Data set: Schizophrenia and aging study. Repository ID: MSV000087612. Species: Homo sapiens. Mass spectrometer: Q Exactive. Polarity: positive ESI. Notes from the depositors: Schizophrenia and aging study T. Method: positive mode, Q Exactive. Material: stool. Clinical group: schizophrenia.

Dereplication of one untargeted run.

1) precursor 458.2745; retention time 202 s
strong (>30%): 230.1385 [C11H20NO4+]
medium (5-30%): 81.0700 [C6H9+] 84.0808 [C5H10N+] 91.8880 95.0491 [C6H7O+] 101.0232 [C4H5O3+] 102.0913 [C5H12NO+] 123.1169 [C9H15+] 129.0547 [C6H9O3+] 173.0808 [C8H13O4+] 231.1422 458.2738 [precursor]
weak (<5%): 67.0545 99.0440 180.1018 190.1078 256.1542 [C13H22NO4+] 312.2161
ID: C23H40NO8+; most likely C23H39NO8 as [M+H]+. No structure assigned. Likely class: Carboxylic acids and derivatives. Confidence 0.91.
Possible structures for C23H39NO8 [M+H]+ (probability): CCOC(=O)CCC(=O)OCCN1C(C)(C)CC(OC(=O)CCC(=O)OCC)CC1(C)C (in silico) (22%); something else (78%)

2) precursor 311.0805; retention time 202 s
strong (>30%): 108.0444 [C6H6NO+] 156.0113 [C6H6NO2S+] 156.0767 [C6H10N3O2+] 311.0806 [precursor]
medium (5-30%): 92.0494 [C6H6N+] 109.0448 155.0690 157.0149 157.0798 218.0229 [C6H8N3O4S+] 245.1031 [C12H13N4O2+]
weak (<5%): 68.0497 [C4H6N+] 110.0601 [C6H8NO+] 127.0503 [C5H7N2O2+] 154.0611 [C6H8N3O2+] 173.0585 230.0797 246.1067
ID: Level 2: Sulfadimethoxine | C12H14N4O4S | [M+H]+ | COc1cc(NS(=O)(=O)c2ccc(N)cc2)nc(OC)n1 Alternative with the same formula: Sulfadoxine (COc1ncnc(NS(=O)(=O)c2ccc(N)cc2)c1OC). Compound class: Benzenoids / Benzene and substituted derivatives.

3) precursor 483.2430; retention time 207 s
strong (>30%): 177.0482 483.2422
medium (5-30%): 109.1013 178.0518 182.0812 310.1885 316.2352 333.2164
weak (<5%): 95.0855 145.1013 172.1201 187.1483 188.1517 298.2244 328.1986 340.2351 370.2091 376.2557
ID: No confident match or formula.

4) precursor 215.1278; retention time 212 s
strong (>30%): 80.9479 97.0648 [C6H9O+] 123.0805 [C8H11O+] 170.1176
medium (5-30%): 55.0547 [C4H7+] 67.0546 [C5H7+] 69.0702 [C5H9+] 83.0857 [C6H11+] 95.0854 [C7H11+] 97.1011 [C7H13+] 99.0441 [C5H7O2+] 107.0856 [C8H11+] 109.1013 [C8H13+] 121.1014 [C9H13+] 124.0839 125.0964 [C8H13O+] 142.1228 153.0911 [C9H13O2+]
ID: C11H19O4+; most likely C11H18O4 as [M+H]+. No structure assigned. Confidence 0.94.

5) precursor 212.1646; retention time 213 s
strong (>30%): 69.0701 [C5H9+] 81.0700 [C6H9+] 83.0856 [C6H11+] 93.0699 [C7H9+] 149.1325 [C11H17+] 166.1590 [C11H20N+] 212.1646 [precursor]
medium (5-30%): 88.0757 [C4H10NO+] 95.0855 [C7H11+] 97.0648 [C6H9O+] 107.0856 [C8H11+] 109.1012 [C8H13+] 121.1012 [C9H13+] 135.1167 [C10H15+] 137.0964 167.1430 [C11H19O+] 177.1276 194.1539
ID: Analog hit: Dodecanedioic acid | O=C(O)CCCCCCCCCCC(=O)O | [M+H-H2O]+ | delta -0.9840 | +HN -O. 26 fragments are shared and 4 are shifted. Ion formula C12H22NO2+. The link is tentative.

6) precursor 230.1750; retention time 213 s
strong (>30%): 166.1590 [C11H20N+] 212.1646 [C12H22NO2+]
medium (5-30%): 69.0701 [C5H9+] 81.0700 [C6H9+] 83.0856 [C6H11+] 93.0699 [C7H9+] 95.0854 [C7H11+] 97.0648 [C6H9O+] 107.0855 [C8H11+] 121.1012 [C9H13+] 149.1325 [C11H17+] 167.1431 [C11H19O+] 177.1275 [C12H17O+] 184.1698 [C11H22NO+] 194.1542 [C12H20NO+] 195.1383 [C12H19O2+] 213.1680
weak (<5%): 137.0962 [C9H13O+]
ID: C12H24NO3+; most likely C12H23NO3 as [M+H]+. No structure assigned. Likely class: Fatty Acyls. Confidence 0.97.
Possible structures for C12H23NO3 [M+H]+ (probability): 12-amino-12-oxododecanoic acid, NC(=O)CCCCCCCCCCC(=O)O (in silico) (21%); something else (79%)

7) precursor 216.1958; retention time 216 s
strong (>30%): 80.9479 81.0700 [C6H9+] 83.0856 [C6H11+] 97.1011 [C7H13+] 107.0856 [C8H11+] 163.1480 [C12H19+] 181.1588 [C12H21O+]
medium (5-30%): 55.0547 [C4H7+] 57.0703 [C4H9+] 69.0701 [C5H9+] 93.0698 [C7H9+] 95.0855 [C7H11+] 97.0647 [C6H9O+] 111.0805 [C7H11O+] 121.1013 [C9H13+] 123.0806 125.0962 198.1856 [C12H24NO+]
ID: Ion formula C12H26NO2+; adduct and structure open. Confidence 1.00.

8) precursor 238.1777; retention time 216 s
strong (>30%): 123.0805 [C8H11O+] 238.1776 [precursor]
medium (5-30%): 89.0597 101.0597 [C5H9O2+] 121.1013 [C9H13+] 137.0962 [C9H13O+] 146.0599 163.1117 179.1061
weak (<5%): 59.0495 [C3H7O+] 81.0699 [C6H9+] 90.9764 91.8882 95.0854 [C7H11+] 100.1120 [C6H14N+] 107.0855 [C8H11+] 147.0680 151.1117 [C10H15O+]
ID: Ion formula C12H25NNaO2+; adduct and structure open. This ion alone may not settle the call. Confidence 0.98.

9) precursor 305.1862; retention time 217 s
strong (>30%): 122.0965 [C8H12N+] 180.1020 [C10H14NO2+] 182.1178 [C10H16NO2+]
medium (5-30%): 90.9766 126.0915 [C7H12NO+] 164.1071 [C10H14NO+] 247.1804 [C15H23N2O+]
weak (<5%): 55.0547 83.0856 [C6H11+] 166.0864 181.1048 289.1910
ID: Ion formula C17H25N2O3+; adduct and structure open. Possibly formed in the source. Confidence 0.91.

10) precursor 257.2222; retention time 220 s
strong (>30%): 240.1955 [C14H26NO2+]
medium (5-30%): 69.0338 [C4H5O+] 69.0701 [C5H9+] 81.0699 [C6H9+] 91.8890 95.0854 [C7H11+] 109.1012 [C8H13+] 121.1013 [C9H13+] 123.1172 [C9H15+] 135.1171 [C10H15+] 138.1279 [C9H16N+] 177.1636 [C13H21+] 194.1908 [C13H24N+] 222.1853 [C14H24NO+] 241.1986 257.2220 [precursor]
weak (<5%): 105.0699 [C8H9+] 119.0856 [C9H11+]
ID: C14H29N2O2+; most likely C14H28N2O2 as [M+H]+. No structure assigned. Likely class: Fatty Acyls. Confidence 0.75.
Possible structures (probability): tetradecanediamide, NC(=O)CCCCCCCCCCCCC(N)=O as [M+H]+ (44%); 13-cyanotridecanoic acid, N#CCCCCCCCCCCCCC(=O)O as [M+NH4]+ (7%); something else (49%)

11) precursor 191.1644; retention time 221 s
strong (>30%): 59.0496 [C3H7O+] 128.0194
medium (5-30%): 57.0704 [C4H9+] 100.0242 105.9630 110.0088 119.0492 129.0204 146.0299 167.9771 175.1118
weak (<5%): 60.0529 91.8889 107.9597 131.0852 133.0650 133.1016 151.1120
ID: C10H23O3+; most likely C10H22O3 as [M+H]+. No structure assigned. Likely class: Organooxygen compounds. Confidence 0.91.
Possible structures for C10H22O3 [M+H]+ (probability): 1-(1-butoxypropan-2-yloxy)propan-2-ol, CCCCOCC(C)OCC(C)O (27%); 2-(2-butoxypropoxy)propan-1-ol, CCCCOC(C)COC(C)CO (5%); 3-(3-butoxypropoxy)propan-1-ol, CCCCOCCCOCCCO (in silico) (3%); 1-(2-butoxypropoxy)propan-2-ol, CCCCOC(C)COCC(C)O (3%); something else (62%)

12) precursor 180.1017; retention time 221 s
strong (>30%): 111.9684 123.0805 [C8H11O+] 180.1019 [precursor]
medium (5-30%): 121.1013 [C9H13+] 122.0966 [C8H12N+] 129.9790 139.9636
weak (<5%): 70.9422 93.0698 [C7H9+] 105.0335 [C7H5O+] 112.9667 120.0808 [C8H10N+] 121.0888 124.0842 135.1172 138.0914 [C8H12NO+] 157.9738 174.9850
ID: Ion formula C10H14NO2+; adduct and structure open. Possibly formed in the source. Confidence 0.99.
